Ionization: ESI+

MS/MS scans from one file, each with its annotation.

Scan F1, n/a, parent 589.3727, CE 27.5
67.055 [0.91] <C5H7+>; 79.055 [0.78] <C6H7+>; 81.070 [0.80] <C6H9+>; 91.055 [0.73] <C7H7+>; 93.070 [0.75] <C7H9+>; 95.050 [0.96] <C6H7O+>; 105.070 [0.57] <C8H9+>; 109.065 [0.77] <C7H9O+>; 113.060 [0.54] <C6H9O2+>; 135.080 [0.51] <C9H11O+>; 273.185 [0.59] <C18H25O2+>; 281.174 [0.42] <C16H25O4+>; 291.195 [1.00] <C18H27O3+>; 345.097 [0.44]
-> Composition C34H53O8+; not identified further. (p = 0.95)

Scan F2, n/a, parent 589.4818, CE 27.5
57.071 [0.39] <C4H9+>; 67.055 [0.42] <C5H7+>; 81.070 [0.44] <C6H9+>; 91.055 [0.46] <C7H7+>; 95.086 [0.39] <C7H11+>; 105.070 [0.46] <C8H9+>; 119.086 [0.43] <C9H11+>; 133.101 [0.36] <C10H13+>; 147.117 [0.38] <C11H15+>; 161.132 [0.38] <C12H17+>; 241.195 [0.40] <C18H25+>; 259.205 [1.00] <C18H27O+>; 313.273 [0.99] <C19H37O3+>; 333.242 [0.51] <C21H33O3+>
-> C37H65O5+; most likely C37H64O5 as [M+H]+. No structure assigned. (p = 0.92)

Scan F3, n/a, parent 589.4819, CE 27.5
57.071 [0.66] <C4H9+>; 67.055 [0.62] <C5H7+>; 79.055 [0.45] <C6H7+>; 81.070 [0.43] <C6H9+>; 91.055 [0.71] <C7H7+>; 93.070 [0.62] <C7H9+>; 95.086 [0.54] <C7H11+>; 105.070 [0.83] <C8H9+>; 119.085 [0.58] <C9H11+>; 147.117 [0.48] <C11H15+>; 241.195 [0.49] <C18H25+>; 259.205 [0.95] <C18H27O+>; 313.273 [1.00] <C19H37O3+>; 333.243 [0.45] <C21H33O3+>
-> C37H65O5+; most likely C37H64O5 as [M+H]+. No structure assigned. (p = 0.90)

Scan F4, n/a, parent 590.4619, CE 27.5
57.071 [0.35] <C4H9+>; 67.055 [0.20] <C5H7+>; 71.086 [0.27] <C5H11+>; 81.034 [0.35] <C5H5O+>; 81.070 [0.26] <C6H9+>; 83.086 [0.21] <C6H11+>; 91.054 [0.22] <C7H7+>; 105.070 [0.22] <C8H9+>; 259.206 [0.21] <C18H27O+>; 260.210 [0.24]; 267.159 [0.86] <C15H23O4+>; 313.273 [1.00] <C19H37O3+>; 314.276 [0.38]; 505.388 [0.61] <C31H53O5+ (CH11NO3 lost)>
-> C32H64NO8+; most likely C32H60O8 as [M+NH4]+. No structure assigned. (p = 0.91)

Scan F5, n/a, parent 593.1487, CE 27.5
177.054 [0.04]; 178.062 [0.04]; 255.028 [0.08]; 269.044 [0.02]; 287.054 [0.07] <C15H11O6+>; 300.026 [0.03]; 315.049 [0.44] <C16H11O7+>; 330.073 [0.20] <C17H14O7+•>; 345.096 [1.00] <C18H17O7+>; 346.100 [0.04]; 507.149 [0.05] <C24H27O12+ (C3H2O3 lost)>; 593.150 [0.03] <C27H29O15+ (precursor)>
-> C27H29O15+; most likely C27H28O15 as [M+H]+. No structure assigned. Class: Isoflavonoids. (p = 0.98).
Ranked candidates for C27H28O15 [M+H]+: COc1cc(OC)c(-c2coc3cc(OC4OC(COC(=O)CC(=O)O)C(O)C(O)C4O)cc(O)c3c2=O)cc1OC (in silico) 15% | none of these 85%

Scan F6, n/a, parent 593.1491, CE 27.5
178.062 [0.04]; 255.028 [0.07]; 269.045 [0.02]; 287.055 [0.07] <C15H11O6+>; 300.026 [0.03]; 315.049 [0.45] <C16H11O7+>; 330.073 [0.22] <C17H14O7+•>; 345.096 [1.00] <C18H17O7+>; 346.100 [0.02]
-> C27H29O15+; most likely C27H28O15 as [M+H]+. No structure assigned. (p = 0.99).
Ranked candidates for C27H28O15 [M+H]+: COc1cc(OC)c(-c2coc3cc(OC4OC(COC(=O)CC(=O)O)C(O)C(O)C4O)cc(O)c3c2=O)cc1OC (in silico) 15% | none of these 85%

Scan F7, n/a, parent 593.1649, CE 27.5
69.034 [0.02]; 117.034 [0.03]; 137.023 [0.05] <C7H5O3+>; 145.028 [0.11] <C9H5O2+>; 177.054 [0.24] <C10H9O3+>; 199.075 [0.08] <C13H11O2+>; 227.070 [0.04] <C14H11O3+>; 255.065 [1.00] <C15H11O4+>; 345.097 [0.05] <C18H17O7+>
-> C31H29O12+; most likely C31H28O12 as [M+H]+. No structure assigned. (p = 0.94).
Ranked candidates for C31H28O12 [M+H]+: COc1cc(C=CC(=O)OCC2OC(Oc3ccc4c(=O)c(-c5ccc(O)cc5)coc4c3)C(O)C(O)C2O)ccc1O (in silico) 16% | none of these 84%

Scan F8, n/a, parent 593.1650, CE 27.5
89.039 [0.11] <C7H5+>; 117.034 [0.28] <C8H5O+>; 145.028 [0.62] <C9H5O2+>; 149.060 [0.08] <C9H9O2+>; 177.054 [1.00] <C10H9O3+>; 239.070 [0.09] <C15H11O3+>; 267.065 [0.14] <C16H11O4+>; 268.073 [0.25] <C16H12O4+•>; 297.075 [0.64] <C17H13O5+>; 345.097 [0.07] <C18H17O7+>; 399.107 [0.10] <C21H19O8+>; 417.118 [0.25] <C21H21O9+>; 575.154 [0.07] <C31H27O11+ (H2O lost)>; 593.165 [0.23] <C31H29O12+ (precursor)>
-> C31H29O12+; most likely C31H28O12 as [M+H]+. No structure assigned. (p = 0.99).
Ranked candidates for C31H28O12 [M+H]+: COc1cc(C=CC(=O)OCC2OC(c3cc(O)c4c(=O)cc(-c5ccc(O)cc5)oc4c3)C(O)C(O)C2O)ccc1O (in silico) 7% | COc1cc(C=CC(=O)OCC2OC(c3c(O)ccc4c(=O)c(-c5ccc(O)cc5)coc34)C(O)C(O)C2O)ccc1O (in silico) 4% | none of these 89%

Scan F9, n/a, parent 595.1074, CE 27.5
81.034 [0.03]; 121.028 [0.04] <C7H5O2+>; 137.023 [0.04]; 147.044 [0.07] <C9H7O2+>; 165.018 [0.11] <C8H5O4+>; 287.054 [0.11] <C15H11O6+>; 347.109 [0.03]; 429.059 [0.04]; 457.054 [0.04] <C25H13O9+>; 466.089 [0.08]; 487.103 [0.05] <C27H19O9+>; 577.097 [1.00] <C29H21O13+ (H2O lost)>; 578.101 [0.05]; 595.104 [0.05] <C29H23O14+ (precursor)>
-> Composition C29H23O14+; not identified further. (p = 0.91)

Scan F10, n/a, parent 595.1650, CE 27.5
69.034 [0.03]; 85.029 [0.03]; 147.044 [0.04]; 153.018 [0.05] <C7H5O4+>; 169.013 [0.02]; 241.049 [0.07] <C14H9O4+>; 269.044 [0.11] <C15H9O5+>; 286.047 [0.12] <C15H10O6+•>; 287.055 [0.13] <C15H11O6+>; 301.070 [1.00] <C16H13O6+>; 317.028 [0.02]; 347.076 [0.23] <C17H15O8+>; 463.124 [0.05] <C22H23O11+>; 563.081 [0.15]
-> Composition C27H31O15+; not identified further. (p = 1.00)

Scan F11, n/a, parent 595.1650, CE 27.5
69.034 [0.03]; 85.029 [0.03]; 147.044 [0.04]; 153.018 [0.05] <C7H5O4+>; 169.013 [0.02]; 241.049 [0.07] <C14H9O4+>; 269.044 [0.11] <C15H9O5+>; 286.047 [0.12] <C15H10O6+•>; 287.055 [0.13] <C15H11O6+>; 301.070 [1.00] <C16H13O6+>; 317.028 [0.02]; 347.076 [0.23] <C17H15O8+>; 463.124 [0.05] <C22H23O11+>; 563.081 [0.15]
-> Composition C27H31O15+; not identified further. (p = 1.00)

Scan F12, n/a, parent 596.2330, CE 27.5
97.029 [1.00] <C5H5O2+>; 117.034 [0.10] <C8H5O+>; 129.070 [0.08] <C10H9+>; 131.049 [0.15] <C9H7O+>; 132.053 [0.08]; 145.028 [0.39] <C9H5O2+>; 167.034 [0.49] <C8H7O4+>; 177.055 [0.87] <C10H9O3+>; 189.091 [0.09] <C12H13O2+>; 217.086 [0.12] <C13H13O3+>; 245.081 [0.11] <C14H13O4+>; 291.086 [0.38] <C15H15O6+>; 303.049 [0.15] <C15H11O7+>; 304.053 [0.16]
-> C28H38NO13+; most likely C28H34O13 as [M+NH4]+. No structure assigned. (p = 0.97)

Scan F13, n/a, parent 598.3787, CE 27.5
57.071 [0.23] <C4H9+>; 69.034 [0.23] <C4H5O+>; 71.086 [0.17] <C5H11+>; 81.034 [0.27] <C5H5O+>; 81.070 [0.14] <C6H9+>; 95.086 [0.17] <C7H11+>; 97.029 [0.25] <C5H5O2+>; 99.044 [0.45] <C5H7O2+>; 109.029 [0.41] <C6H5O2+>; 127.039 [1.00] <C6H7O3+>; 145.049 [0.16] <C6H9O4+>; 239.237 [0.18] <C16H31O+>; 383.279 [0.27]; 401.289 [0.35] <C22H41O6+>
-> C28H56NO12+; most likely C28H52O12 as [M+NH4]+. No structure assigned. (p = 0.99)

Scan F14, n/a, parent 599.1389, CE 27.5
177.054 [0.10] <C10H9O3+>; 243.065 [0.09] <C14H11O4+>; 434.099 [0.08] <C24H18O8+•>; 448.116 [0.07] <C25H20O8+•>; 465.118 [0.09] <C25H21O9+>; 487.064 [0.08]; 509.144 [0.26] <C27H25O10+ (C2H2O4 lost)>; 517.112 [0.09] <C28H21O10+ (CH6O4 lost)>; 519.129 [0.09] <C28H23O10+ (CH4O4 lost)>; 535.123 [0.46] <C28H23O11+ (CH2O2 + H2O lost)>; 539.118 [0.08] <C27H23O12+ (C2H4O2 lost)>; 563.117 [0.22] <C29H23O12+ (2 H2O lost)>; 581.128 [0.47] <C29H25O13+ (H2O lost)>; 599.138 [1.00] <C29H27O14+ (precursor)>
-> Formula only (level 4): ion C29H27O14+; adduct uncertain.

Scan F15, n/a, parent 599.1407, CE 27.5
97.029 [0.19]; 127.039 [0.28] <C6H7O3+>; 147.044 [0.16] <C9H7O2+>; 163.039 [0.13] <C9H7O3+>; 167.070 [0.15] <C9H11O3+>; 177.055 [0.17]; 243.065 [0.14]; 447.108 [0.29]; 465.121 [0.13]; 509.144 [0.64] <C27H16F3N8+ (C2H2O4 lost)>; 535.123 [0.98] <C28H14F3N8O+ (CH2O2 + H2O lost)>; 563.117 [0.22] <C29H14F3N8O2+ (2 H2O lost)>; 581.128 [0.44] <C29H16F3N8O3+ (H2O lost)>; 599.138 [1.00] <C29H18F3N8O4+ (precursor)>
-> Formula only (level 4): C29H17F3N8O4, [M+H]+.

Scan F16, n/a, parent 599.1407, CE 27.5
97.029 [0.19]; 127.039 [0.28] <C6H7O3+>; 147.044 [0.16] <C9H7O2+>; 163.039 [0.13] <C9H7O3+>; 167.070 [0.15] <C9H11O3+>; 177.055 [0.17]; 243.065 [0.14]; 447.108 [0.29]; 465.121 [0.13]; 509.144 [0.64] <C27H16F3N8+ (C2H2O4 lost)>; 535.123 [0.98] <C28H14F3N8O+ (CH2O2 + H2O lost)>; 563.117 [0.22] <C29H14F3N8O2+ (2 H2O lost)>; 581.128 [0.44] <C29H16F3N8O3+ (H2O lost)>; 599.138 [1.00] <C29H18F3N8O4+ (precursor)>
-> Level 4: C29H17F3N8O4 | [M+H]+.

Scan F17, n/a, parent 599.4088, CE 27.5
81.070 [0.32] <C6H9+>; 91.055 [0.36] <C7H7+>; 93.070 [0.57] <C7H9+>; 105.070 [0.60] <C8H9+>; 107.086 [0.46] <C8H11+>; 119.086 [0.47] <C9H11+>; 121.101 [0.55] <C9H13+>; 131.085 [0.33] <C10H11+>; 145.101 [0.39] <C11H13+>; 157.101 [0.32] <C12H13+>; 167.106 [0.45] <C10H15O2+>; 221.154 [0.44] <C14H21O2+>; 507.347 [0.33] <C33H47O4+ (C7H8 lost)>; 599.409 [1.00] <C40H55O4+ (precursor)>
-> Composition C40H55O4+; not identified further. (p = 0.94)

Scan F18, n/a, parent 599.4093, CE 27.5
67.055 [0.47] <C5H7+>; 79.055 [0.51] <C6H7+>; 91.055 [0.68] <C7H7+>; 93.070 [0.82] <C7H9+>; 95.086 [0.51] <C7H11+>; 105.070 [0.95] <C8H9+>; 107.086 [0.69] <C8H11+>; 119.086 [0.80] <C9H11+>; 121.101 [0.91] <C9H13+>; 133.101 [0.46] <C10H13+>; 145.101 [0.61] <C11H13+>; 167.107 [0.81] <C10H15O2+>; 233.153 [0.62] <C15H21O2+>; 599.409 [1.00] <C40H55O4+ (precursor)>
-> Composition C40H55O4+; not identified further. (p = 0.91)

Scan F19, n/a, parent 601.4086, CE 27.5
81.070 [0.53] <C6H9+>; 93.070 [0.39] <C7H9+>; 95.086 [1.00] <C7H11+>; 107.086 [0.58] <C8H11+>; 109.101 [0.75] <C8H13+>; 119.086 [0.60] <C9H11+>; 121.101 [0.56] <C9H13+>; 133.101 [0.48] <C10H13+>; 135.117 [0.44] <C10H15+>; 161.132 [0.39] <C12H17+>; 189.163 [0.69] <C14H21+>; 191.179 [0.47] <C14H23+>; 203.179 [0.43] <C15H23+>; 407.367 [0.47] <C30H47+>
-> Composition C36H57O7+; not identified further. (p = 0.99)

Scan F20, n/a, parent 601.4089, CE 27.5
81.070 [0.52] <C6H9+>; 95.086 [1.00] <C7H11+>; 107.086 [0.62] <C8H11+>; 109.101 [0.86] <C8H13+>; 119.086 [0.59] <C9H11+>; 121.101 [0.59] <C9H13+>; 133.101 [0.52] <C10H13+>; 135.117 [0.47] <C10H15+>; 147.117 [0.37] <C11H15+>; 161.132 [0.37] <C12H17+>; 189.164 [0.84] <C14H21+>; 191.179 [0.52] <C14H23+>; 203.179 [0.40] <C15H23+>; 407.366 [0.57] <C30H47+>
-> Composition C36H57O7+; not identified further. (p = 0.99)

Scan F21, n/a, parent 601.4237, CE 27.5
67.055 [0.50] <C5H7+>; 81.071 [0.53] <C6H9+>; 91.055 [0.65] <C7H7+>; 93.070 [0.82] <C7H9+>; 105.070 [1.00] <C8H9+>; 107.086 [0.74] <C8H11+>; 119.086 [0.92] <C9H11+>; 121.101 [0.86] <C9H13+>; 133.101 [0.53] <C10H13+>; 145.101 [0.73] <C11H13+>; 157.101 [0.65] <C12H13+>; 167.107 [0.47] <C10H15O2+>; 221.153 [0.69] <C14H21O2+>; 601.424 [0.46] <C40H57O4+ (precursor)>
-> Composition C40H57O4+; not identified further. (p = 0.99)

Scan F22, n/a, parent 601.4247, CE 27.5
81.070 [0.60] <C6H9+>; 91.055 [0.67] <C7H7+>; 93.070 [0.85] <C7H9+>; 95.086 [0.51] <C7H11+>; 105.070 [1.00] <C8H9+>; 107.086 [0.83] <C8H11+>; 119.086 [0.87] <C9H11+>; 121.101 [0.89] <C9H13+>; 131.086 [0.46] <C10H11+>; 133.101 [0.58] <C10H13+>; 143.085 [0.48] <C11H11+>; 145.101 [0.78] <C11H13+>; 157.101 [0.60] <C12H13+>; 167.107 [0.57] <C10H15O2+>
-> Composition C40H57O4+; not identified further. (p = 0.99)

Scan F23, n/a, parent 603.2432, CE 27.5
178.062 [0.12] <C10H10O3+•>; 437.200 [0.09]; 465.191 [0.08] <C27H29O7+>; 467.205 [0.08] <C27H31O7+>; 495.200 [0.19] <C28H31O8+>; 511.234 [0.13] <C29H35O8+ (C2H4O4 lost)>; 513.211 [0.08] <C28H33O9+ (C3H6O3 lost)>; 539.227 [0.27] <C30H35O9+ (CH2O2 + H2O lost)>; 553.205 [0.09] <C30H33O10+ (CH6O2 lost)>; 557.239 [0.13] <C30H37O10+ (CH2O2 lost)>; 567.222 [0.64] <C31H35O10+ (2 H2O lost)>; 571.216 [0.15] <C30H35O11+ (CH4O lost)>; 585.232 [0.73] <C31H37O11+ (H2O lost)>; 603.245 [1.00] <C31H39O12+ (precursor)>
-> Tentative composition C31H39O12+. (p = 0.89)

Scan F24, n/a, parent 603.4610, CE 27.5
55.055 [0.55] <C4H7+>; 57.071 [0.49] <C4H9+>; 67.055 [0.58] <C5H7+>; 79.055 [0.45] <C6H7+>; 81.071 [0.65] <C6H9+>; 91.055 [0.77] <C7H7+>; 95.086 [0.58] <C7H11+>; 105.070 [0.73] <C8H9+>; 117.070 [0.47] <C9H9+>; 131.085 [0.89] <C10H11+>; 143.085 [0.89] <C11H11+>; 145.101 [1.00] <C11H13+>; 273.185 [0.51] <C18H25O2+>; 313.273 [0.77] <C19H37O3+>
-> C37H63O6+; most likely C37H66O8 as [M+H-2H2O]+. No structure assigned. (p = 0.71)

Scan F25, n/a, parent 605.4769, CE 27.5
57.071 [0.60] <C4H9+>; 67.055 [0.76] <C5H7+>; 69.071 [0.37] <C5H9+>; 71.086 [0.40] <C5H11+>; 79.055 [0.51] <C6H7+>; 81.070 [1.00] <C6H9+>; 91.055 [0.43] <C7H7+>; 93.070 [0.47] <C7H9+>; 95.086 [0.64] <C7H11+>; 105.070 [0.51] <C8H9+>; 107.086 [0.37] <C8H11+>; 275.200 [0.96] <C18H27O2+>; 313.273 [0.60] <C19H37O3+>; 349.237 [0.38] <C21H33O4+>
-> Composition C37H65O6+; not identified further. (p = 0.94)

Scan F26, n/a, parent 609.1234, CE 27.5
136.015 [0.17] <C7H4O3+•>; 149.023 [0.08] <C8H5O3+>; 151.039 [0.32] <C8H7O3+>; 179.034 [0.56] <C9H7O4+>; 457.053 [0.10]; 465.081 [0.18] <C24H17O10+>; 487.104 [0.13] <C27H19O9+>; 519.130 [0.05]; 531.091 [0.19] <C28H19O11+ (C2H6O3 lost)>; 547.124 [0.10] <C29H23O11+ (CH2O3 lost)>; 559.087 [0.14] <C29H19O12+ (CH6O2 lost)>; 563.118 [0.12] <C29H23O12+ (CH2O2 lost)>; 577.097 [0.15] <C29H21O13+ (CH4O lost)>; 591.113 [1.00] <C30H23O13+ (H2O lost)>
-> Composition C30H25O14+; not identified further. (p = 0.99)

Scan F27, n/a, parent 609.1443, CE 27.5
163.039 [0.04]; 177.055 [0.05] <C10H9O3+>; 178.062 [0.08]; 179.070 [0.05] <C10H11O3+>; 183.029 [0.10] <C8H7O5+>; 315.049 [0.08] <C16H11O7+>; 315.086 [0.09] <C17H15O6+>; 329.066 [0.05] <C17H13O7+>; 331.043 [0.15]; 346.067 [0.15] <C17H14O8+•>; 361.091 [1.00] <C18H17O8+>; 519.055 [0.09]; 549.101 [0.12]; 577.097 [0.85]
-> C27H29O16+; most likely C27H28O16 as [M+H]+. No structure assigned. (p = 0.98)

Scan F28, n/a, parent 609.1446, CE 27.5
86.061 [0.03]; 135.044 [0.02]; 216.041 [0.19] <C12H8O4+•>; 227.034 [0.10] <C13H7O4+>; 229.049 [0.04]; 231.065 [0.04] <C13H11O4+>; 244.036 [0.12] <C13H8O5+•>; 255.029 [0.19]; 259.060 [0.34] <C14H11O5+>; 283.024 [0.03]; 284.031 [0.21] <C15H8O6+•>; 287.055 [0.48] <C15H11O6+>; 300.026 [0.08]; 315.049 [1.00] <C16H11O7+>
-> Composition C27H29O16+; not identified further. (p = 0.97)

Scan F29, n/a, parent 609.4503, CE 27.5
67.055 [0.22] <C5H7+>; 79.055 [0.15] <C6H7+>; 81.070 [0.23] <C6H9+>; 93.070 [0.16] <C7H9+>; 95.086 [0.19] <C7H11+>; 105.070 [0.15] <C8H9+>; 119.086 [0.14] <C9H11+>; 143.086 [0.15] <C11H11+>; 157.101 [0.16] <C12H13+>; 169.101 [0.18] <C13H13+>; 183.117 [0.16] <C14H15+>; 517.403 [0.17] <C36H53O2+ (C3H8O3 lost)>; 591.441 [0.16] <C39H59O4+ (H2O lost)>; 609.451 [1.00] <C39H61O5+ (precursor)>
-> Composition C39H61O5+; not identified further. (p = 0.95)

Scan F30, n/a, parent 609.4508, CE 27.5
55.055 [0.17] <C4H7+>; 67.055 [0.26] <C5H7+>; 79.055 [0.18] <C6H7+>; 81.070 [0.28] <C6H9+>; 91.055 [0.17] <C7H7+>; 93.070 [0.18] <C7H9+>; 95.086 [0.22] <C7H11+>; 119.086 [0.16] <C9H11+>; 145.101 [0.17] <C11H13+>; 157.101 [0.17] <C12H13+>; 169.101 [0.19] <C13H13+>; 183.117 [0.19] <C14H15+>; 517.404 [0.17] <C36H53O2+ (C3H8O3 lost)>; 609.450 [1.00] <C39H61O5+ (precursor)>
-> Composition C39H61O5+; not identified further. (p = 0.95)

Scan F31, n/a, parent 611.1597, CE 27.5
57.034 [0.03]; 69.034 [0.08] <C4H5O+>; 85.029 [0.07] <C4H5O2+>; 87.045 [0.06] <C4H7O2+>; 97.029 [0.07] <C5H5O2+>; 115.039 [0.06] <C5H7O3+>; 133.049 [0.06] <C5H9O4+>; 153.018 [0.05] <C7H5O4+>; 274.047 [0.04]; 285.039 [0.03]; 302.042 [0.10]; 303.049 [0.05] <C15H11O7+>; 317.065 [1.00] <C16H13O7+>; 318.068 [0.03]
-> Composition C27H31O16+; not identified further. (p = 1.00)

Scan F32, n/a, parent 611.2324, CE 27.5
81.034 [0.08] <C5H5O+>; 85.029 [0.20] <C4H5O2+>; 97.029 [0.11] <C5H5O2+>; 127.039 [0.10] <C6H7O3+>; 131.049 [0.10] <C9H7O+>; 133.065 [0.15] <C9H9O+>; 137.060 [1.00] <C8H9O2+>; 147.044 [0.13] <C9H7O2+>; 151.076 [0.08] <C9H11O2+>; 163.075 [0.23] <C10H11O2+>; 295.134 [0.10] <C19H19O3+>; 303.050 [0.34] <C15H11O7+>; 317.065 [0.25] <C16H13O7+>; 327.160 [0.15] <C20H23O4+>
-> C29H39O14+; most likely C29H38O14 as [M+H]+. No structure assigned. (p = 0.98)

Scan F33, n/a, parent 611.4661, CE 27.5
67.055 [0.41] <C5H7+>; 79.055 [0.31] <C6H7+>; 81.070 [0.41] <C6H9+>; 91.055 [0.29] <C7H7+>; 93.070 [0.39] <C7H9+>; 95.086 [0.36] <C7H11+>; 105.070 [0.29] <C8H9+>; 107.086 [0.22] <C8H11+>; 119.086 [0.26] <C9H11+>; 131.085 [0.20] <C10H11+>; 133.101 [0.21] <C10H13+>; 145.101 [0.20] <C11H13+>; 335.257 [0.19] <C21H35O3+>; 611.466 [1.00] <C39H63O5+ (precursor)>
-> Composition C39H63O5+; not identified further. (p = 0.99)
